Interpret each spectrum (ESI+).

{"Id": "S1", "Precursor": 227.1639, "PrecursorCharge": "1+", "mass": [67.055, 71.049, 95.085, 99.044, 109.101, 123.080, 128.951, 133.101, 146.961, 151.112, 163.940, 167.070, 167.143, 181.951, 185.101, 186.956, 191.143, 209.154], "rel": [0.288, 0.540, 0.251, 0.588, 1.000, 0.645, 0.384, 0.332, 0.281, 0.400, 0.931, 0.385, 0.283, 0.527, 0.317, 0.340, 0.248, 0.571], "assignment": ["C5H7+ loss of C8H16O3", "C4H7O+ loss of C9H16O2", "C7H11+ loss of C6H12O3", "C5H7O2+ loss of C8H16O", "C8H13+ loss of C5H10O3", "", "", "C10H13+ loss of C3H10O3", "", "C10H15O+ loss of C3H8O2", "", "", "C11H19O+ loss of C2H4O2", "", "", "", "C13H19O+ loss of 2 H2O", "C13H21O2+ loss of H2O"]}
C13H23O3+; most likely C13H22O3 as [M+H]+. No structure assigned. Estimated probability 0.91. Eluted at 3.8 min.

{"Id": "S2", "Precursor": 489.2700, "PrecursorCharge": "1+", "mass": [59.050, 93.070, 95.085, 97.101, 99.044, 107.085, 121.101, 125.096, 139.112, 163.111, 167.070, 181.122, 189.112, 191.107, 227.128, 228.131, 245.138, 471.259], "rel": [0.128, 0.134, 0.148, 0.213, 0.184, 0.202, 0.248, 0.478, 0.128, 0.235, 0.145, 0.151, 0.325, 0.139, 1.000, 0.142, 0.604, 0.234], "assignment": ["C3H7O+", "C7H9+", "C7H11+", "C7H13+", "C5H7O2+", "C8H11+", "C9H13+", "", "C9H15O+", "C11H15O+", "C9H11O3+", "C11H17O2+", "C9H17O4+", "C12H15O2+", "C12H19O4+", "", "C12H21O5+", "C24H39O9+ loss of H2O"]}
Composition C24H41O10+; not identified further. Estimated probability 0.98. Eluted at 4.0 min.

{"Id": "S3", "Precursor": 195.1382, "PrecursorCharge": "1+", "mass": [67.054, 69.070, 79.054, 81.070, 83.086, 91.054, 93.070, 95.085, 97.065, 107.085, 117.070, 131.086, 133.101, 135.117, 149.132, 159.117, 177.127, 195.138], "rel": [0.574, 0.190, 0.289, 1.000, 0.168, 0.262, 0.628, 0.327, 0.144, 0.335, 0.155, 0.152, 0.376, 0.373, 0.320, 0.241, 0.162, 0.313], "assignment": ["C5H7+ loss of C7H12O2", "C5H9+ loss of C7H10O2", "C6H7+ loss of C6H12O2", "C6H9+ loss of C6H10O2", "C6H11+ loss of C6H8O2", "C7H7+ loss of C5H12O2", "C7H9+ loss of C5H10O2", "C7H11+ loss of C5H8O2", "C6H9O+ loss of C6H10O", "C8H11+ loss of C4H8O2", "C9H9+ loss of C3H10O2", "C10H11+ loss of C2H8O2", "C10H13+ loss of C2H6O2", "C10H15+ loss of C2H4O2", "C11H17+ loss of CH2O2", "C12H15+ loss of 2 H2O", "C12H17O+ loss of H2O", "precursor"]}
Composition C12H19O2+; not identified further. Estimated probability 0.92. Eluted at 3.7 min.

{"Id": "S4", "Precursor": 430.2769, "PrecursorCharge": "1+", "mass": [59.050, 71.049, 81.070, 85.065, 95.085, 97.101, 99.044, 107.085, 123.080, 125.096, 141.091, 143.107, 153.091, 189.112, 209.117, 211.133, 227.128, 377.238], "rel": [0.286, 0.241, 0.255, 0.210, 0.251, 0.347, 0.340, 0.522, 0.583, 1.000, 0.197, 0.687, 0.295, 0.285, 0.380, 0.216, 0.551, 0.307], "assignment": ["C3H7O+", "C4H7O+", "C6H9+", "C5H9O+", "C7H11+", "C7H13+", "C5H7O2+", "C8H11+", "", "", "C8H13O2+", "C8H15O2+", "C9H13O2+", "C9H17O4+", "C12H17O3+", "C12H19O3+", "C12H19O4+", ""]}
Composition C22H40NO7+; not identified further. Estimated probability 0.97. Eluted at 3.7 min.

{"Id": "S5", "Precursor": 251.1633, "PrecursorCharge": "1+", "mass": [81.070, 85.065, 93.070, 95.085, 99.044, 107.086, 109.065, 111.081, 123.080, 125.096, 133.101, 135.081, 151.112, 169.122, 175.112, 209.117, 233.153, 251.163], "rel": [0.322, 0.544, 0.707, 0.281, 0.447, 0.345, 0.345, 0.516, 0.524, 0.683, 0.582, 0.269, 0.473, 1.000, 0.406, 0.368, 0.334, 0.596], "assignment": ["C6H9+ loss of C9H14O3", "C5H9O+ loss of C10H14O2", "C7H9+ loss of C8H14O3", "C7H11+ loss of C8H12O3", "C5H7O2+ loss of C10H16O", "C8H11+ loss of C7H12O3", "C7H9O+ loss of C8H14O2", "C7H11O+ loss of C8H12O2", "", "", "C10H13+ loss of C5H10O3", "", "C10H15O+ loss of C5H8O2", "C10H17O2+ loss of C5H6O", "C12H15O+ loss of C3H8O2", "C12H17O3+ loss of C3H6", "C15H21O2+ loss of H2O", "precursor"]}
Composition C15H23O3+; not identified further. Estimated probability 1.00. Eluted at 3.8 min.

{"Id": "S6", "Precursor": 441.2074, "PrecursorCharge": "1+", "mass": [59.050, 83.086, 93.070, 99.044, 107.086, 109.065, 111.080, 117.091, 123.080, 125.096, 135.080, 175.099, 189.115, 197.079, 211.094, 231.126, 253.104, 267.120], "rel": [1.000, 0.215, 0.172, 0.353, 0.207, 0.170, 0.188, 0.358, 0.182, 0.383, 0.170, 0.194, 0.194, 0.631, 0.680, 0.178, 0.410, 0.589], "assignment": ["C3H7O+", "C6H11+", "C7H9+", "C5H7O2+", "C8H11+", "C7H9O+", "C7H11O+", "C6H13O2+", "", "", "", "", "", "C8H14NaO4+", "C9H16NaO4+", "", "C11H18NaO5+ loss of C9H16O4", "C12H20NaO5+ loss of C8H14O4"]}
C20H34NaO9+; most likely C20H34O9 as [M+Na]+. No structure assigned. Estimated probability 0.93. Eluted at 3.6 min.

{"Id": "S7", "Precursor": 450.2699, "PrecursorCharge": "1+", "mass": [55.055, 83.086, 97.101, 107.085, 125.096, 126.099, 135.080, 153.091, 171.101, 189.112, 190.116, 227.128, 228.131, 245.138, 246.141, 397.222, 415.232, 416.236], "rel": [0.050, 0.075, 0.305, 0.079, 0.506, 0.049, 0.049, 0.051, 0.141, 0.568, 0.063, 0.751, 0.119, 1.000, 0.149, 0.121, 0.296, 0.088], "assignment": ["C4H7+", "C6H11+", "C7H13+", "C8H11+", "", "", "", "C9H13O2+", "C9H15O3+", "C9H17O4+", "", "C12H19O4+", "", "C12H21O5+", "", "C21H33O7+ loss of 2 H2O + NH3", "C21H35O8+ loss of H2O + NH3", ""]}
Tentative composition C21H40NO9+. Eluted at 3.9 min.

{"Id": "S8", "Precursor": 192.1382, "PrecursorCharge": "1+", "mass": [91.054, 93.070, 100.075, 105.070, 107.086, 107.960, 119.049, 119.086, 120.052, 128.019, 133.065, 133.101, 135.117, 147.117, 151.950, 161.060, 175.075, 192.138], "rel": [0.039, 0.048, 0.070, 0.200, 0.047, 0.164, 1.000, 0.048, 0.101, 0.041, 0.224, 0.078, 0.065, 0.043, 0.042, 0.351, 0.128, 0.865], "assignment": ["", "C7H9+ loss of C5H9NO", "C5H10NO+ loss of C7H8", "C8H9+ loss of C4H9NO", "C8H11+ loss of C4H7NO", "", "C8H7O+ loss of C4H11N", "C9H11+ loss of C3H7NO", "", "", "C9H9O+ loss of C3H9N", "C10H13+ loss of C2H5NO", "C10H15+ loss of C2H3NO", "C11H15+ loss of CH3NO", "", "", "", "precursor"]}
Composition C12H18NO+; not identified further. Estimated probability 1.00. Eluted at 3.8 min.

{"Id": "S9", "Precursor": 213.1120, "PrecursorCharge": "1+", "mass": [55.055, 67.054, 69.070, 71.049, 81.070, 83.086, 85.028, 88.076, 93.071, 95.085, 107.085, 111.080, 149.133, 153.093, 157.088, 175.096, 195.138, 213.112], "rel": [0.149, 0.187, 0.132, 0.228, 0.308, 0.578, 0.578, 0.286, 0.239, 0.280, 0.197, 0.324, 0.186, 0.130, 0.159, 0.261, 0.143, 1.000], "assignment": ["C4H7+ loss of C7H10O4", "C5H7+ loss of C6H10O4", "C5H9+ loss of C6H8O4", "C4H7O+ loss of C7H10O3", "C6H9+ loss of C5H8O4", "C6H11+ loss of C5H6O4", "C4H5O2+ loss of C7H12O2", "", "C7H9+ loss of C4H8O4", "C7H11+ loss of C4H6O4", "C8H11+ loss of C3H6O4", "C7H11O+ loss of C4H6O3", "", "", "", "C8H15O4+ loss of C3H2", "", "precursor"]}
Composition C11H17O4+; not identified further. Estimated probability 0.95. Eluted at 3.7 min.
Candidates, with the chance of each: 8-oxo-8-prop-2-ynoxyoctanoic acid, C#CCOC(=O)CCCCCCC(=O)O as [M+H]+ 0.35; 8-(oxiran-2-ylmethoxy)-8-oxooctanoic acid, O=C(O)CCCCCCC(=O)OCC1CO1 as [M+H-H2O]+ 0.17; other 0.48

{"Id": "S10", "Precursor": 213.1484, "PrecursorCharge": "1+", "mass": [67.055, 69.070, 79.054, 81.070, 83.086, 91.054, 93.070, 95.085, 97.065, 107.085, 111.080, 117.070, 121.101, 131.086, 133.101, 135.117, 149.133, 159.117], "rel": [0.625, 0.215, 0.238, 1.000, 0.266, 0.163, 0.643, 0.290, 0.162, 0.358, 0.122, 0.128, 0.199, 0.132, 0.254, 0.245, 0.494, 0.249], "assignment": ["C5H7+ loss of C7H14O3", "C5H9+ loss of C7H12O3", "C6H7+ loss of C6H14O3", "C6H9+ loss of C6H12O3", "C6H11+ loss of C6H10O3", "C7H7+ loss of C5H14O3", "C7H9+ loss of C5H12O3", "C7H11+ loss of C5H10O3", "C6H9O+ loss of C6H12O2", "C8H11+ loss of C4H10O3", "C7H11O+ loss of C5H10O2", "C9H9+ loss of C3H12O3", "C9H13+ loss of C3H8O3", "C10H11+ loss of C2H10O3", "C10H13+ loss of C2H8O3", "C10H15+ loss of C2H6O3", "C11H17+ loss of CH2O2 + H2O", "C12H15+ loss of 3 H2O"]}
Composition C12H21O3+; not identified further. Estimated probability 1.00. Eluted at 3.7 min.

{"Id": "S11", "Precursor": 387.2375, "PrecursorCharge": "1+", "mass": [55.055, 67.055, 79.054, 81.070, 83.086, 97.101, 99.044, 107.085, 125.096, 126.099, 137.060, 143.107, 153.091, 167.070, 171.102, 189.112, 227.128, 387.238], "rel": [0.366, 0.148, 0.219, 0.168, 0.323, 0.875, 0.115, 0.330, 1.000, 0.119, 0.119, 0.141, 0.139, 0.099, 0.109, 0.603, 0.172, 0.371], "assignment": ["C4H7+", "C5H7+", "C6H7+", "C6H9+", "C6H11+", "C7H13+", "C5H7O2+", "C8H11+", "", "", "C8H9O2+", "C8H15O2+", "C9H13O2+", "C9H11O3+", "C9H15O3+", "C9H17O4+ loss of C11H18O3", "C12H19O4+ loss of C8H16O3", "precursor"]}
Composition C20H35O7+; not identified further. Estimated probability 1.00. Eluted at 3.7 min.

{"Id": "S12", "Precursor": 415.2326, "PrecursorCharge": "1+", "mass": [55.055, 67.055, 69.034, 79.054, 81.070, 83.086, 97.101, 107.085, 125.096, 126.100, 135.080, 153.091, 171.101, 189.112, 190.116, 227.128, 397.222, 415.233], "rel": [0.189, 0.096, 0.073, 0.070, 0.078, 0.255, 0.869, 0.215, 1.000, 0.099, 0.085, 0.082, 0.137, 0.657, 0.079, 0.382, 0.080, 0.341], "assignment": ["C4H7+", "C5H7+", "C4H5O+", "C6H7+", "C6H9+", "C6H11+", "C7H13+", "C8H11+", "", "", "", "C9H13O2+", "C9H15O3+", "C9H17O4+", "", "C12H19O4+ loss of C9H16O4", "C21H33O7+ loss of H2O", "precursor"]}
Composition C21H35O8+; not identified further. Estimated probability 0.94. Eluted at 3.9 min.

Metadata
Organism or sample type: Homo sapiens
Mass spectrometer: Q Exactive
Preparation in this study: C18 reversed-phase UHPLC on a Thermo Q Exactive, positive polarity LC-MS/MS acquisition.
Method: C18 RP-UHPLC, positive mode, Q Exactive
Material: feces
Dataset: ONR HumanStudy
Tags: Sleep
Repository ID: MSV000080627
